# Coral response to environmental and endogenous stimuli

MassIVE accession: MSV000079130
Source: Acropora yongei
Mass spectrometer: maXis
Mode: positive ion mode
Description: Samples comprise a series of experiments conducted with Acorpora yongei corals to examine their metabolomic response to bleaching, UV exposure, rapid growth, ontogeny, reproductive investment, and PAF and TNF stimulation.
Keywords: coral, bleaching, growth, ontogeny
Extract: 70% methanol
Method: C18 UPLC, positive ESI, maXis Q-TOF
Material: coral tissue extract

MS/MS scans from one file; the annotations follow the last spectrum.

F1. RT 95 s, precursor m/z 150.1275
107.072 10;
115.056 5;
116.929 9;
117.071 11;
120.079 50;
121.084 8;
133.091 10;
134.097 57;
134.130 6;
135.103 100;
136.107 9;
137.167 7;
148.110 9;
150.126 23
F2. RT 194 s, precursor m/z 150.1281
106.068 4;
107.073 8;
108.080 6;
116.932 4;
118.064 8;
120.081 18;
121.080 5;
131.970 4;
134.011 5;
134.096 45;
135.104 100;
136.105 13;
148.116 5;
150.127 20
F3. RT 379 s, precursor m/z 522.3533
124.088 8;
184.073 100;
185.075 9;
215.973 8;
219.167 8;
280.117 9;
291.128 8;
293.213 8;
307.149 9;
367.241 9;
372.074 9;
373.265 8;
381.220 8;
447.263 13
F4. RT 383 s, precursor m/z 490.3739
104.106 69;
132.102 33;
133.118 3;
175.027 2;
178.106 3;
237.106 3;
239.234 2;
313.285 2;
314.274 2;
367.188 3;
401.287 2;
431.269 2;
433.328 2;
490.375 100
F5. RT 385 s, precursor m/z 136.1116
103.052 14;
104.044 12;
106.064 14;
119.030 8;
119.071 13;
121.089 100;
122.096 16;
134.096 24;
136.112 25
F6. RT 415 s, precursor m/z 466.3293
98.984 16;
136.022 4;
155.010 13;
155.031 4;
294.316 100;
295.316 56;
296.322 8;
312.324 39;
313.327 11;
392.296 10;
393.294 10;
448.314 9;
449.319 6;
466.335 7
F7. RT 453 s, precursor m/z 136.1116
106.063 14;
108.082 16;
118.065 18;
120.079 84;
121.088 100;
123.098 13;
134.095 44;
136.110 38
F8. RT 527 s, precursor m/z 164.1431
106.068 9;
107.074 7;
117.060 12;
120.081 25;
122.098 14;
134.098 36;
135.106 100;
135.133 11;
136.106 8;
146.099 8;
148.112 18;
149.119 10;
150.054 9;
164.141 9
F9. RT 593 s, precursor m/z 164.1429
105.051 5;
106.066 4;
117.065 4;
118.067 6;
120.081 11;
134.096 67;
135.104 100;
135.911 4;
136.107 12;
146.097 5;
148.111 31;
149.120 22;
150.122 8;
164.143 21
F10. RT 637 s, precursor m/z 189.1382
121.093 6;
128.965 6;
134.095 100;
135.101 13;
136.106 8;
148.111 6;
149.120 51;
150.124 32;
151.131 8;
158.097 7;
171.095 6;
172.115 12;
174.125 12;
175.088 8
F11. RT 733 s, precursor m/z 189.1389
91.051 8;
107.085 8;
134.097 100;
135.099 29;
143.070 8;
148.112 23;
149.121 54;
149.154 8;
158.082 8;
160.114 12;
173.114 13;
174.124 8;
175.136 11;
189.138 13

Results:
F1 (150.1275): The ion is C10H16N+. Likely class: Pyridines and derivatives.
Peak formulas, by exact mass: 120.079 C8H10N+ (C2H6 lost); 134.097 C9H12N+ (CH4 lost); 150.126 C10H16N+ precursor
F2 (150.1281): The ion is C10H16N+. Likely class: Pyridines and derivatives.
Peak formulas, by exact mass: 108.080 C7H10N+ (C3H6 lost); 120.081 C8H10N+ (C2H6 lost); 134.096 C9H12N+ (CH4 lost); 150.127 C10H16N+ precursor
F3 (522.3533): The ion is C26H53NO7P+. Likely class: Glycerophospholipids.
F4 (490.3739): The ion is C26H52NO7+.
Candidates for C26H51NO7 [M+H]+, with the chance of each: LDGCC 16:0, CCCCCCCCCCCCCCCC(=O)OCC(O)COC(OCC[N+](C)(C)C)C(=O)[O-]: 0.24; other: 0.76
Peak formulas, by exact mass: 104.106 C5H14NO+; 132.102 C6H14NO2+; 490.375 C26H52NO7+ precursor
F5 (136.1116): The ion is C9H14N+.
Peak formulas, by exact mass: 106.064 C7H8N+ (C2H6 lost); 122.096 C8H12N+ (CH2 lost); 136.112 C9H14N+ precursor
F6 (466.3293): Likely formula C23H48NO6P ([M+H]+, ion C23H49NO6P+). Likely class: Glycerophospholipids.
Candidates for C23H48NO6P [M+H]+, with the chance of each: CCCCCCCCC=CCCCCCCCCNCCOP(=O)(O)OCC(O)CO (in silico): 0.09; other: 0.91
Peak formulas, by exact mass: 98.984 H4O4P+; 155.010 C3H8O5P+; 294.316 C20H40N+ (C3H9O6P lost); 312.324 C20H42NO+ (C3H7O5P lost); 392.296 C20H43NO4P+ (C3H6O2 lost); 448.314 C23H47NO5P+ (H2O lost)
F7 (136.1116): The ion is C9H14N+.
Peak formulas, by exact mass: 108.082 C7H10N+ (C2H4 lost); 120.079 C8H10N+ (CH4 lost)
F8 (164.1431): Likely formula C11H17N ([M+H]+, ion C11H18N+).
Peak formulas, by exact mass: 120.081 C8H10N+ (C3H8 lost); 122.098 C8H12N+ (C3H6 lost); 134.098 C9H12N+ (C2H6 lost); 148.112 C10H14N+ (CH4 lost); 164.141 C11H18N+ precursor
F9 (164.1429): Likely formula C11H17N ([M+H]+, ion C11H18N+). Likely class: Pyridines and derivatives.
Peak formulas, by exact mass: 120.081 C8H10N+ (C3H8 lost); 134.096 C9H12N+ (C2H6 lost); 148.111 C10H14N+ (CH4 lost); 164.143 C11H18N+ precursor
F10 (189.1382): The ion is C12H17N2+.
Peak formulas, by exact mass: 134.095 C9H12N+ (C3H5N lost); 148.111 C10H14N+ (C2H3N lost); 158.097 C11H12N+ (CH5N lost)
F11 (189.1389): The ion is C12H17N2+.
Peak formulas, by exact mass: 107.085 C8H11+ (C4H6N2 lost); 134.097 C9H12N+ (C3H5N lost); 148.112 C10H14N+ (C2H3N lost); 189.138 C12H17N2+ precursor
